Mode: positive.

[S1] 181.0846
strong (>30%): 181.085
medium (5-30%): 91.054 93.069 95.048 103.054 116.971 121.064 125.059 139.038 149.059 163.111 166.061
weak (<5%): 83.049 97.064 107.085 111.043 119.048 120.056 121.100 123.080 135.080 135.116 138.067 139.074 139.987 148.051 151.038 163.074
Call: Ion formula C10H13O3+; adduct and structure open. Retention time: 8.6 min.
Peak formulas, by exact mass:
181.085: precursor
166.061: C9H10O3+•
163.074: C10H11O2+ (loss of H2O)
151.038: C8H7O3+ (loss of C2H6)
149.059: C9H9O2+ (loss of CH4O)
139.074: C8H11O2+ (loss of C2H2O)
139.038: C7H7O3+ (loss of C3H6)
135.080: C9H11O+ (loss of CH2O2)
125.059: C7H9O2+ (loss of C3H4O)
123.080: C8H11O+ (loss of C2H2O2)
121.064: C8H9O+ (loss of C2H4O2)
119.048: C8H7O+ (loss of C2H6O2)
111.043: C6H7O2+ (loss of C4H6O)
107.085: C8H11+ (loss of C2H2O3)
103.054: C8H7+ (loss of C2H6O3)
97.064: C6H9O+ (loss of C4H4O2)
95.048: C6H7O+ (loss of C4H6O2)
93.069: C7H9+ (loss of C3H4O3)
91.054: C7H7+ (loss of C3H6O3)
83.049: C5H7O+ (loss of C5H6O2)

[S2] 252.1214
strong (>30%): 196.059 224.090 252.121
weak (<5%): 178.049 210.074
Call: Ion formula C13H18NO4+; adduct and structure open. Likely class: Pyridines and derivatives. Retention time: 8.6 min.
Peak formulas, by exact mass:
252.121: precursor
224.090: C11H14NO4+ (loss of C2H4)
196.059: C9H10NO4+ (loss of C4H8)
178.049: C9H8NO3+ (loss of C4H10O)

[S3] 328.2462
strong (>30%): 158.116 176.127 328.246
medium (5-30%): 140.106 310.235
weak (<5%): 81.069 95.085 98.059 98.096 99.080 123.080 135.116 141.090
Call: Level 3: C18H33NO4 | [M+H]+ | O=C1CCCCCCCC(C)OC(=O)CC(O)C(CC(C)C)N1 or isomer. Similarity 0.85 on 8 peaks. Retention time: 8.6 min.
Peak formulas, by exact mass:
328.246: precursor
310.235: C18H32NO3+ (loss of H2O)
176.127: C8H18NO3+ (loss of C10H16O)
158.116: C8H16NO2+ (loss of C10H18O2)
140.106: C8H14NO+ (loss of C10H20O3)
135.116: C10H15+ (loss of C8H19NO4)
123.080: C8H11O+

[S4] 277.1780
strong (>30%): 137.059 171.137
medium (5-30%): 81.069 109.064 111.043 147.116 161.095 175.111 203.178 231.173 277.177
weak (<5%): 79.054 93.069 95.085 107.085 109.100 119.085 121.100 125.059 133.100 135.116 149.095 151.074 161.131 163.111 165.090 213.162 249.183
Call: Ion formula C17H25O3+; adduct and structure open. Retention time: 8.6 min.
Peak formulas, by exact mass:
277.177: precursor
249.183: C16H25O2+ (loss of CO)
231.173: C16H23O+ (loss of CH2O2)
203.178: C15H23+ (loss of C2H2O3)
175.111: C12H15O+ (loss of C5H10O2)
171.137: C10H19O2+ (loss of C7H6O)
161.095: C11H13O+ (loss of C6H12O2)
147.116: C11H15+ (loss of C6H10O3)
137.059: C8H9O2+ (loss of C9H16O)
135.116: C10H15+ (loss of C7H10O3)
121.100: C9H13+ (loss of C8H12O3)
111.043: C6H7O2+ (loss of C11H18O)
109.064: C7H9O+ (loss of C10H16O2)
95.085: C7H11+ (loss of C10H14O3)
81.069: C6H9+ (loss of C11H16O3)

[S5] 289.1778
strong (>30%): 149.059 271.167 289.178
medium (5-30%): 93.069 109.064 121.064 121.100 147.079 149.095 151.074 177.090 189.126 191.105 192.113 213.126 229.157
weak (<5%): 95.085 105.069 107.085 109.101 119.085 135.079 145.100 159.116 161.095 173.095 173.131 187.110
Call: Ion formula C18H25O3+; adduct and structure open. Retention time: 8.7 min.
Peak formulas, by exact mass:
289.178: precursor
271.167: C18H23O2+ (loss of H2O)
229.157: C16H21O+ (loss of C2H4O2)
213.126: C15H17O+ (loss of C3H8O2)
192.113: C12H16O2+•
191.105: C12H15O2+ (loss of C6H10O)
189.126: C13H17O+ (loss of C5H8O2)
187.110: C13H15O+ (loss of C5H10O2)
177.090: C11H13O2+ (loss of C7H12O)
173.131: C13H17+ (loss of C5H8O3)
173.095: C12H13O+ (loss of C6H12O2)
159.116: C12H15+ (loss of C6H10O3)
151.074: C9H11O2+ (loss of C9H14O)
149.095: C10H13O+ (loss of C8H12O2)
149.059: C9H9O2+ (loss of C9H16O)
147.079: C10H11O+ (loss of C8H14O2)
145.100: C11H13+ (loss of C7H12O3)
135.079: C9H11O+ (loss of C9H14O2)
121.100: C9H13+ (loss of C9H12O3)
121.064: C8H9O+ (loss of C10H16O2)
119.085: C9H11+ (loss of C9H14O3)
109.064: C7H9O+ (loss of C11H16O2)
107.085: C8H11+ (loss of C10H14O3)
95.085: C7H11+ (loss of C11H14O3)
93.069: C7H9+ (loss of C11H16O3)

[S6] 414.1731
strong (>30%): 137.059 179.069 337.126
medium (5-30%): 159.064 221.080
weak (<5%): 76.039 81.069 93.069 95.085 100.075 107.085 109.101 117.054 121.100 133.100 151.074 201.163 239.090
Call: C19H28NO9+; most likely C19H24O9 as [M+NH4]+. No structure assigned. Likely class: Glycerolipids. Retention time: 8.7 min.
Peak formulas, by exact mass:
337.126: C17H21O7+ (loss of C2H7NO2)
221.080: C12H13O4+ (loss of C7H15NO5)
179.069: C10H11O3+
159.064: C7H11O4+
137.059: C8H9O2+
117.054: C5H9O3+

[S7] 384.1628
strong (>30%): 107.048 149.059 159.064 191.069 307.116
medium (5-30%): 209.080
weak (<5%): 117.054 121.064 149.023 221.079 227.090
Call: C18H26NO8+; most likely C18H22O8 as [M+NH4]+. No structure assigned. Retention time: 8.7 min.
Peak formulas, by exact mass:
307.116: C16H19O6+ (loss of C2H7NO2)
227.090: C11H15O5+ (loss of C7H11NO3)
209.080: C11H13O4+ (loss of C7H13NO4)
191.069: C11H11O3+ (loss of C7H15NO5)
159.064: C7H11O4+
149.059: C9H9O2+
149.023: C8H5O3+
121.064: C8H9O+
107.048: C7H7O+

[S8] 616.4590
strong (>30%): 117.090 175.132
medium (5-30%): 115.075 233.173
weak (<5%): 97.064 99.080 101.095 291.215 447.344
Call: [M+NH4]+ of C30H62O11: PPG (10), CC(O)COC(C)COC(C)COC(C)COC(C)COC(C)COC(C)COC(C)COC(C)COC(C)CO, or an isomer much like it. Likely class: Organooxygen compounds. Retention time: 8.7 min.
Ranked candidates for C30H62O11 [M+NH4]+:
48% PPG (10), CC(O)COC(C)COC(C)COC(C)COC(C)COC(C)COC(C)COC(C)COC(C)COC(C)CO
10% CC(O)COC(C)COC(C)COC(C)COC(C)COCC(C)OCC(C)OCC(C)OCC(C)OCC(C)O
42% not listed
Peak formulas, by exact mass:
233.173: C12H25O4+
175.132: C9H19O3+
117.090: C6H13O2+
115.075: C6H11O2+
101.095: C6H13O+
99.080: C6H11O+

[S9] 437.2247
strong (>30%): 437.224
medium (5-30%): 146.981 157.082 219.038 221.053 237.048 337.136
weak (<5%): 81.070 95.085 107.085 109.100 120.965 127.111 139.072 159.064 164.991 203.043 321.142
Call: C18H39NaO8P+; most likely C18H39O8P as [M+Na]+. No structure assigned. Likely class: Organic phosphoric acids and derivatives. Retention time: 8.7 min.
Ranked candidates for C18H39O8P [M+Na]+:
36% bis(2-butoxyethyl) 2-(4-hydroxybutoxy)ethyl phosphate, CCCCOCCOP(=O)(OCCOCCCC)OCCOCCCCO
25% bis(2-butoxyethyl) 2-(3-hydroxybutoxy)ethyl phosphate, CCCCOCCOP(=O)(OCCOCCCC)OCCOCCC(C)O
4% bis(2-butoxyethyl) 2-(2-hydroxybutoxy)ethyl phosphate, CCCCOCCOP(=O)(OCCOCCCC)OCCOCC(O)CC (in silico)
35% not listed
Peak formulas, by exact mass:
437.224: precursor
337.136: C12H27NaO7P+ (loss of C6H12O)
321.142: C12H27NaO6P+ (loss of C6H12O2)
237.048: C6H15NaO6P+
221.053: C6H15NaO5P+
219.038: C6H13NaO5P+
203.043: C6H13NaO4P+
164.991: C2H7NaO5P+
157.082: C6H14NaO3+
146.981: C2H5NaO4P+
139.072: C6H12NaO2+
127.111: C8H15O+
109.100: C8H13+

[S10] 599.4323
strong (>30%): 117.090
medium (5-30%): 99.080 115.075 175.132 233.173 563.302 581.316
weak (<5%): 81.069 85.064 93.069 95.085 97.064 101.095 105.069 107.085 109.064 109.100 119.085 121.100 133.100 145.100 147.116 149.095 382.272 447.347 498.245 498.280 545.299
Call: [M+H]+ of C30H62O11: PPG (10), CC(O)COC(C)COC(C)COC(C)COC(C)COC(C)COC(C)COC(C)COC(C)COC(C)CO, or an isomer much like it. Likely class: Organooxygen compounds. Retention time: 8.7 min.
Ranked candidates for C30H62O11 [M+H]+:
49% PPG (10), CC(O)COC(C)COC(C)COC(C)COC(C)COC(C)COC(C)COC(C)COC(C)COC(C)CO
9% CC(O)COC(C)COC(C)COC(C)COC(C)COCC(C)OCC(C)OCC(C)OCC(C)OCC(C)O
42% not listed
Peak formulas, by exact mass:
233.173: C12H25O4+
175.132: C9H19O3+
117.090: C6H13O2+
115.075: C6H11O2+
99.080: C6H11O+
85.064: C5H9O+

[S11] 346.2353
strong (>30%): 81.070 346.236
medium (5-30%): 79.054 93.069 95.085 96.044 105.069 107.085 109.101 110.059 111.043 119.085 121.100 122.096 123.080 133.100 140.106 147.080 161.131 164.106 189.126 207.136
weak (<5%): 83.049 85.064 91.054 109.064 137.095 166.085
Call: Ion formula C21H32NO3+; adduct and structure open. Retention time: 8.8 min.
Peak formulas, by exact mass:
346.236: precursor
207.136: C13H19O2+ (loss of C8H13NO)
189.126: C13H17O+ (loss of C8H15NO2)
166.085: C9H12NO2+ (loss of C12H20O)
164.106: C10H14NO+ (loss of C11H18O2)
161.131: C12H17+ (loss of C9H15NO3)
147.080: C10H11O+ (loss of C11H21NO2)
140.106: C8H14NO+
137.095: C9H13O+
133.100: C10H13+
123.080: C8H11O+
122.096: C8H12N+
121.100: C9H13+
119.085: C9H11+
111.043: C6H7O2+
110.059: C6H8NO+
109.101: C8H13+
109.064: C7H9O+
107.085: C8H11+
105.069: C8H9+
96.044: C5H6NO+
95.085: C7H11+
93.069: C7H9+
91.054: C7H7+
85.064: C5H9O+
83.049: C5H7O+
81.070: C6H9+
79.054: C6H7+

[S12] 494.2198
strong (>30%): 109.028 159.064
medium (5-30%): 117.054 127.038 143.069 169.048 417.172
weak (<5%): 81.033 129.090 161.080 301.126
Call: C21H36NO12+; most likely C21H32O12 as [M+NH4]+. No structure assigned. Retention time: 8.8 min.
Peak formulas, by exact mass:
417.172: C19H29O10+ (loss of C2H7NO2)
301.126: C14H21O7+ (loss of C7H15NO5)
169.048: C8H9O4+
159.064: C7H11O4+
143.069: C7H11O3+
127.038: C6H7O3+
117.054: C5H9O3+
109.028: C6H5O2+

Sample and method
Source given for the study: environmental samples
MS platform: Q Exactive
Preparation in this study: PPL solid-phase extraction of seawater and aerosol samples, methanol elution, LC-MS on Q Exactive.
Run details: extract: PPL solid-phase extraction, methanol elution; time: bloom 2A
Title: IIN - MART2018 Sea Spray Aerosol
